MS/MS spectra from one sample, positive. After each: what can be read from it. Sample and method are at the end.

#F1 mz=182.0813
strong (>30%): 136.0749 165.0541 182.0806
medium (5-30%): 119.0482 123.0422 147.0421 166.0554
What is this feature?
[M+H]+, C9H11NO3, NC(Cc1ccc(O)cc1)C(=O)O, Tyrosine [level 2] No standard was run, so an isomer is possible. RT = 0.4 min.
Assigned peaks: 119.0482: C8H7O+ loss of CH5NO2 | 123.0422: C7H7O2+ loss of C2H5NO | 136.0749: C8H10NO+ loss of CH2O2 | 147.0421: C9H7O2+ loss of H2O + NH3 | 165.0541: C9H9O3+ loss of NH3 | 182.0806: precursor

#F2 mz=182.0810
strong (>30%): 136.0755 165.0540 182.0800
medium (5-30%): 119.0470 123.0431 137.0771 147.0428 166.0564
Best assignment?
[M+H]+, C9H11NO3, NC(Cc1ccc(O)cc1)C(=O)O, Tyrosine [level 2]. RT = 0.4 min.
Assigned peaks: 123.0431: C7H7O2+ loss of C2H5NO | 136.0755: C8H10NO+ loss of CH2O2 | 147.0428: C9H7O2+ loss of H2O + NH3 | 165.0540: C9H9O3+ loss of NH3 | 182.0800: precursor

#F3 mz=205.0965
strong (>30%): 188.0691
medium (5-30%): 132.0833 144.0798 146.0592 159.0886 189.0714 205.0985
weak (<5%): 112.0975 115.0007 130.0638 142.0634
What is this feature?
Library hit: Tryptophan; C11H12N2O2; [M+H]+; c12ccccc1[nH]cc2CC(N)C(=O)O. Could also be O=C(O)CNCc1c[nH]c2ccccc12. RT = 1.2 min.
Assigned peaks: 144.0798: C10H10N+ loss of CH3NO2 | 146.0592: C9H8NO+ loss of C2H5NO | 188.0691: C11H10NO2+ loss of NH3 | 205.0985: precursor

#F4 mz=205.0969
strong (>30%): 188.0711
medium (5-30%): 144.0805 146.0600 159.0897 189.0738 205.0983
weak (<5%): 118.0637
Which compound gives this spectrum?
Composition C11H13N2O2+; not identified further. Class: Indoles and derivatives. RT = 1.3 min.
Assigned peaks: 118.0637: C8H8N+ loss of C3H5NO2 | 144.0805: C10H10N+ loss of CH3NO2 | 146.0600: C9H8NO+ loss of C2H5NO | 159.0897: C10H11N2+ loss of CH2O2 | 188.0711: C11H10NO2+ loss of NH3 | 205.0983: precursor

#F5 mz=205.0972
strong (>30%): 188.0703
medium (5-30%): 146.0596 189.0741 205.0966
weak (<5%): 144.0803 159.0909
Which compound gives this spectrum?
Tryptophan, C11H12N2O2, [M+H]+, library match (level 2). SMILES c1ccc2[nH]cc(CC(N)C(=O)O)c2c1 Could also be O=C(O)CNCc1c[nH]c2ccccc12. RT = 1.3 min.
Assigned peaks: 144.0803: C10H10N+ loss of CH3NO2 | 146.0596: C9H8NO+ loss of C2H5NO | 159.0909: C10H11N2+ loss of CH2O2 | 188.0703: C11H10NO2+ loss of NH3 | 205.0966: precursor

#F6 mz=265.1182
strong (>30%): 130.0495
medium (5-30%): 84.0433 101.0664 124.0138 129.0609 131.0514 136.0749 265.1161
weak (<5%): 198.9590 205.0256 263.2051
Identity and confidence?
C13H16N2O4, seen as [M+H]+; assigned to Phenylacetylglutamine, NC(=O)CCC(NC(=O)Cc1ccccc1)C(=O)O. RT = 2.2 min.
Ranked candidates for C13H16N2O4 [M+H]+: Phenylacetylglutamine, NC(=O)CCC(NC(=O)Cc1ccccc1)C(=O)O: 0.92 | not listed: 0.08
Assigned peaks: 84.0433: C4H6NO+ loss of C9H11NO3 | 130.0495: C5H8NO3+ (*C(CCC(N)=O)C(=O)O) | 136.0749: C8H10NO+ (*NC(=O)Cc1ccccc1) | 265.1161: precursor

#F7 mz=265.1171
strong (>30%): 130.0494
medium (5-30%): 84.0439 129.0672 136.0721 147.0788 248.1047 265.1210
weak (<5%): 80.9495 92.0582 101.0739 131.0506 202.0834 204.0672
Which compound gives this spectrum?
Phenylacetylglutamine, C13H16N2O4, [M+H]+, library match (level 2). SMILES NC(=O)CCC(NC(=O)Cc1ccccc1)C(=O)O Isomers are not excluded. RT = 2.2 min.
Assigned peaks: 84.0439: C4H6NO+ loss of C9H11NO3 | 130.0494: C5H8NO3+ (*C(CCC(N)=O)C(=O)O) | 147.0788: C10H11O+ loss of C3H6N2O3

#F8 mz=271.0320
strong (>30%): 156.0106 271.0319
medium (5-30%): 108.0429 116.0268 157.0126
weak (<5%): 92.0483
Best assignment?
[M+H]+ of sulfamethizole (C9H10N4O2S2); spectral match. Cc1nnc(NS(=O)(=O)c2ccc(N)cc2)s1 No standard was run, so an isomer is possible. RT = 2.5 min.
Assigned peaks: 92.0483: C6H6N+ (*c1ccc(N)cc1) | 108.0429: C6H6NO+ loss of C3H5N3OS2 | 116.0268: C3H6N3S+ loss of C6H5NO2S | 156.0106: C6H6NO2S+ (*S(=O)(=O)c1ccc(N)cc1) | 271.0319: precursor

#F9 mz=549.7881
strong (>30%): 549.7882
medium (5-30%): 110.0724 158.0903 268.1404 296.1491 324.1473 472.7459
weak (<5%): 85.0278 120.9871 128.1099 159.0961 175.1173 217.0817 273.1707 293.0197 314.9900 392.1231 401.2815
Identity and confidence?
Unknown. RT = 2.5 min

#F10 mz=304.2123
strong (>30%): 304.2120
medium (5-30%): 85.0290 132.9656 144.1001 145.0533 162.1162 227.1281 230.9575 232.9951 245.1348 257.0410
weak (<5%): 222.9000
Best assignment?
Level 3: CAR 8:0;O | C15H29NO5 | [M+H]+. Only the carbons, unsaturation and extra oxygens of the chain are known. RT = 2.7 min.
Assigned peaks: 85.0290: C4H5O2+ | 144.1001: C7H14NO2+ loss of C8H16O3 | 227.1281: C12H19O4+ loss of C3H11NO | 304.2120: precursor

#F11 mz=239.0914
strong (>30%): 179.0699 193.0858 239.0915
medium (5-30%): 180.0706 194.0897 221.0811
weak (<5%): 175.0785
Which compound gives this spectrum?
Composition C12H15O5+; not identified further. RT = 2.7 min.
Assigned peaks: 179.0699: C10H11O3+ loss of C2H4O2 | 193.0858: C11H13O3+ loss of CH2O2 | 221.0811: C12H13O4+ loss of H2O | 239.0915: precursor

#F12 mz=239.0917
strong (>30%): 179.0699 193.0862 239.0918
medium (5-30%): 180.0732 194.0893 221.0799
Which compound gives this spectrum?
Likely formula C12H14O5 ([M+H]+, ion C12H15O5+). RT = 2.7 min.
Ranked candidates for C12H14O5 [M+H]+: 3-carboxy-4-methyl-5-propylene-2-furanpropanoic acid, CC=Cc1oc(CCC(=O)O)c(C(=O)O)c1C: 0.35 | 3,4-dimethyl-5-carboxyethyl-2-furanacrylic acid, Cc1c(C=CC(=O)O)oc(CCC(=O)O)c1C: 0.14 | CC1=CC(=O)C(CC(=O)O)(CC(=O)O)C(C)=C1: 0.04 | CC1=CC=C(C)C(CC(=O)O)(CC(=O)O)C1=O: 0.03 | not listed: 0.44
Assigned peaks: 179.0699: C10H11O3+ loss of C2H4O2 | 193.0862: C11H13O3+ loss of CH2O2 | 221.0799: C12H13O4+ loss of H2O | 239.0918: precursor

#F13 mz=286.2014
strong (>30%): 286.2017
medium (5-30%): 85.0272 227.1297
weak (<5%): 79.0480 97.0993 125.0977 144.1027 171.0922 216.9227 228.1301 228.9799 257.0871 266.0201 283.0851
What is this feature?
acylcarnitine; CAR 8:1; C15H27NO4; [M+H]+. The chain is known only by its carbons and double bonds. RT = 2.9 min.
Assigned peaks: 85.0272: C4H5O2+ | 97.0993: C7H13+ loss of C8H15NO4 | 144.1027: C7H14NO2+ loss of C8H14O2 | 286.2017: precursor

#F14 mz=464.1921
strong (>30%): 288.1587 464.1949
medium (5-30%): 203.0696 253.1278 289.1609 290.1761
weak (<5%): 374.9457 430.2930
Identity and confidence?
Likely formula C23H29NO9 ([M+H]+, ion C23H30NO9+). Class: Organooxygen compounds. RT = 3.0 min.
Ranked candidates for C23H29NO9 [M+H]+: COc1cc(C=CC=CC(=O)N2CCCCC2)ccc1OC1OC(C(=O)O)C(O)C(O)C1O (in silico): 0.20 | not listed: 0.80
Assigned peaks: 203.0696: C12H11O3+ | 253.1278: C10H21O7+ | 288.1587: C17H22NO3+ loss of C6H8O6 | 290.1761: C17H24NO3+ loss of C6H6O6 | 464.1949: precursor

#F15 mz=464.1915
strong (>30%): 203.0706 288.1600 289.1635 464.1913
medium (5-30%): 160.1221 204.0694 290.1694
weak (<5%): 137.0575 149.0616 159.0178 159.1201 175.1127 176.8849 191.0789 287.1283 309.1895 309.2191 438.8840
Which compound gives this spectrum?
Likely formula C23H29NO9 ([M+H]+, ion C23H30NO9+). RT = 3.0 min.
Ranked candidates for C23H29NO9 [M+H]+: COc1cc(C=CC=CC(=O)N2CCCCC2)ccc1OC1OC(C(=O)O)C(O)C(O)C1O (in silico): 0.20 | not listed: 0.80
Assigned peaks: 137.0575: C8H9O2+ | 175.1127: C12H15O+ | 203.0706: C12H11O3+ | 287.1283: C17H19O4+ loss of C6H11NO5 | 288.1600: C17H22NO3+ loss of C6H8O6 | 464.1913: precursor

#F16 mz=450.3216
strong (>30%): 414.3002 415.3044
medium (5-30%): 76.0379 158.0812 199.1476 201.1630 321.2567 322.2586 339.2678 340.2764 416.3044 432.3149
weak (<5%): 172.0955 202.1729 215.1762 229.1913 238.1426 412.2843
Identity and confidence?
C26H43NO5, [M+H]+: Glycoursodeoxycholic acid or an isomer (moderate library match). C(CC(C)C1CCC2C3C(O)CC4CC(O)CCC4(C)C3CCC12C)C(=O)NCC(=O)O The spectrum does not separate it from glycodeoxycholic acid (CC(CCC(=O)NCC(=O)O)C1CCC2C3CCC4CC(O)CCC4(C)C3CC(O)C12C). RT = 3.4 min.
Assigned peaks: 158.0812: C7H12NO3+ | 199.1476: C15H19+ | 201.1630: C15H21+ | 238.1426: C13H20NO3+ | 321.2567: C24H33+ loss of C2H11NO5 | 322.2586: C16H36NO5+ loss of C10H8 | 339.2678: C24H35O+ loss of C2H9NO4 | 414.3002: C26H40NO3+ loss of 2 H2O

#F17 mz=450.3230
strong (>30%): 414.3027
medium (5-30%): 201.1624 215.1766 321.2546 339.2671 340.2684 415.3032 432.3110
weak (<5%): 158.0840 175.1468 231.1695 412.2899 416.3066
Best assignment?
Composition C26H44NO5+; not identified further. RT = 3.5 min.
Assigned peaks: 175.1468: C13H19+ | 201.1624: C15H21+ | 215.1766: C16H23+ | 321.2546: C24H33+ loss of C2H11NO5 | 339.2671: C24H35O+ loss of C2H9NO4 | 414.3027: C26H40NO3+ loss of 2 H2O | 432.3110: C26H42NO4+ loss of H2O

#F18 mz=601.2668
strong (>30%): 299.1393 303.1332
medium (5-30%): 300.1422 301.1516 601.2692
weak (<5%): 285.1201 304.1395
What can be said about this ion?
Composition C33H37N4O7+; not identified further. RT = 3.6 min.
Assigned peaks: 303.1332: C16H19N2O4+ | 601.2692: precursor

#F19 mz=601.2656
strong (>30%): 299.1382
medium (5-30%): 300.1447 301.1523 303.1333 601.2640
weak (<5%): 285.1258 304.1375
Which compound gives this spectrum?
Composition C33H37N4O7+; not identified further. RT = 3.6 min.
Assigned peaks: 285.1258: C21H17O+ | 299.1382: C17H19N2O3+ | 300.1447: C14H22NO6+ | 303.1333: C16H19N2O4+ | 601.2640: precursor

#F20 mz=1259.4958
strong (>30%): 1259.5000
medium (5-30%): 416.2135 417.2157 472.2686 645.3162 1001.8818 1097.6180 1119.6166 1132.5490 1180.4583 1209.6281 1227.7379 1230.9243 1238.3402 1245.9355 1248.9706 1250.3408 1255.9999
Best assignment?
Unassigned. RT = 3.7 min

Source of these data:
Sample origin: Homo sapiens
Acquired on: maXis
Study: DrugMetabolism
Repository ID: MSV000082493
